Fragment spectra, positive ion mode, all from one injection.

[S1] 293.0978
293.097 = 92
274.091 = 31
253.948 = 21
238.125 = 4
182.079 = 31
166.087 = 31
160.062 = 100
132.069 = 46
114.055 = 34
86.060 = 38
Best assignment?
[M+H]+ of C10H16N2O8: EDTA, O=C(O)CN(CCN(CC(=O)O)CC(=O)O)CC(=O)O. Class: Carboxylic acids and derivatives. Estimated probability 0.96. Retention time: 91 s.
Possible structures for C10H16N2O8 [M+H]+ (probability): EDTA, O=C(O)CN(CCN(CC(=O)O)CC(=O)O)CC(=O)O (0.96); none of these (0.04)
Annotated peaks: 293.097 C10H17N2O8+ precursor; 182.079 C9H12NO3+; 166.087 C9H12NO2+; 114.055 C5H8NO2+; 86.060 C4H8NO+

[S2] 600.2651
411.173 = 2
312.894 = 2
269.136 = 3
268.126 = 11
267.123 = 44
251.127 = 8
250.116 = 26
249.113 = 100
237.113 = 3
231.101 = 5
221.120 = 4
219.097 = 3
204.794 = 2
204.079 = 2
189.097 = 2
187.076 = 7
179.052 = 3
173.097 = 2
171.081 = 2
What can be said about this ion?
Level 3: C28H38O13 | [M+NH4]+ | Lyoniresinol 9'-glucoside or isomer | COc1cc(C2c3c(cc(OC)c(O)c3OC)CC(CO)C2COC2OC(CO)C(O)C(O)C2O)cc(OC)c1O Ambiguous: COc1cc(C2c3cc(OC)c(OC4OC(CO)C(O)C(O)C4O)c(OC)c3CC(CO)C2CO)cc(OC)c1O fits too. Compound class: Lignans, neolignans and related compounds > Lignan glycosides. Retention time: 167 s.
Annotated peaks: 267.123 C14H19O5+; 251.127 C14H19O4+; 249.113 C14H17O4+; 237.113 C13H17O4+; 231.101 C14H15O3+; 204.079 C15H10N+; 187.076 C12H11O2+; 171.081 C12H11O+

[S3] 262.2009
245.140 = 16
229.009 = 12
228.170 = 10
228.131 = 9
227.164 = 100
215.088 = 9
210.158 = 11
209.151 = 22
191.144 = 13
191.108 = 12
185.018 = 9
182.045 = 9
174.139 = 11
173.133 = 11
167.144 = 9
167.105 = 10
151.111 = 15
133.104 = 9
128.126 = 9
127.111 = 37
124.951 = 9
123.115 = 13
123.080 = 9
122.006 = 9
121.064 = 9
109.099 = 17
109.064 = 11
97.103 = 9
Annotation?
Ion C13H28NO4+, likely [M+NH4]+ of C13H24O4; structure open. Estimated probability 0.91. Retention time: 181 s.
Annotated peaks: 227.164 C13H23O3+ (H2O + NH3 lost); 209.151 C13H21O2+ (2 H2O + NH3 lost); 191.144 C13H19O+ (H9NO3 lost); 173.133 C13H17+ (H11NO4 lost); 167.144 C11H19O+ (C2H9NO3 lost); 167.105 C10H15O2+ (C3H13NO2 lost); 151.111 C10H15O+; 127.111 C8H15O+; 123.115 C9H15+; 123.080 C8H11O+; 121.064 C8H9O+; 109.064 C7H9O+

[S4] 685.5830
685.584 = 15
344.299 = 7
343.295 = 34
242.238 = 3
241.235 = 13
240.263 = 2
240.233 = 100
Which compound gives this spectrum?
The ion is C38H77N4O6+. Estimated probability 0.97. Retention time: 285 s.
Possible structures for C19H38N2O3 [2M+H]+ (probability): Lauramidopropyl betaine, CCCCCCCCCCCC(=O)NCCC[N+](C)(C)CC(=O)[O-] (0.30); none of these (0.70)
Annotated peaks: 685.584 C38H77N4O6+ precursor; 343.295 C19H39N2O3+; 240.233 C15H30NO+

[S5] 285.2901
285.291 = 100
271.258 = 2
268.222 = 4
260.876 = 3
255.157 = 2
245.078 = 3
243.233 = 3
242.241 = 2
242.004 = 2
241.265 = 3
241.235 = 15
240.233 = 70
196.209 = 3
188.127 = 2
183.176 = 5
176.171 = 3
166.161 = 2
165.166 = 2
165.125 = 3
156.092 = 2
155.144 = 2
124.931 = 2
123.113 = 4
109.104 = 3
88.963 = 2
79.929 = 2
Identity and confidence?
Ion C17H37N2O+, likely [M+H]+ of C17H36N2O; structure open. Estimated probability 0.94. Retention time: 288 s.
Annotated peaks: 285.291 C17H37N2O+ precursor; 241.265 C15H33N2+ (C2H4O lost); 240.233 C15H30NO+ (C2H7N lost)

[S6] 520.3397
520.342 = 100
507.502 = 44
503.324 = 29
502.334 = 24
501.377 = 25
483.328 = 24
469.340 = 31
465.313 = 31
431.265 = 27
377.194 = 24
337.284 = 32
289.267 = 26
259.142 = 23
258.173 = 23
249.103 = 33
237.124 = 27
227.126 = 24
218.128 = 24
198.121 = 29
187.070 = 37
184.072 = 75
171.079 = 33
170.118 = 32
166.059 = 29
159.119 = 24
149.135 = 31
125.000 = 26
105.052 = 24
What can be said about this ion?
[M+H]+ of LPC 18:2, C26H50NO7P (rule-based lipid annotation). Retention time: 352 s.
Annotated peaks: 520.342 C26H51NO7P+ precursor; 337.284 C18H42O3P+; 237.124 C10H22O4P+; 227.126 C12H19O4+; 184.072 C5H15NO4P+; 171.079 C5H16O4P+; 170.118 C9H16NO2+; 125.000 C2H6O4P+

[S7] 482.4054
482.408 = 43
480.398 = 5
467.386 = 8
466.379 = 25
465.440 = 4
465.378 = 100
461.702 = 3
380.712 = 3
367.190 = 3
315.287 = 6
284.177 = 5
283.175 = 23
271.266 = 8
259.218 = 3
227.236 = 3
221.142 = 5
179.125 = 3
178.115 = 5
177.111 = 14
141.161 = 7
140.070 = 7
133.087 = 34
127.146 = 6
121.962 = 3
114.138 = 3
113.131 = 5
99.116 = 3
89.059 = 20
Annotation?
The ion is C25H56NO7+. Class: Organooxygen compounds. Estimated probability 0.94. Retention time: 433 s.
Annotated peaks: 482.408 C25H56NO7+ precursor; 465.378 C25H53O7+ (NH3 lost); 283.175 C12H27O7+; 113.131 C8H17+

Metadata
Organism: Homo sapiens
Instrument: maXis
Study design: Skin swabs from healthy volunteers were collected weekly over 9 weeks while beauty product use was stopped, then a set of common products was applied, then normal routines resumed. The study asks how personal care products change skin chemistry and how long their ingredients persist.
Treatment: personal products resumed
Method: C18 positive ESI, maXis Q-TOF
Material: skin swab, Face
Time: week 9
Clinical group: healthy
Title: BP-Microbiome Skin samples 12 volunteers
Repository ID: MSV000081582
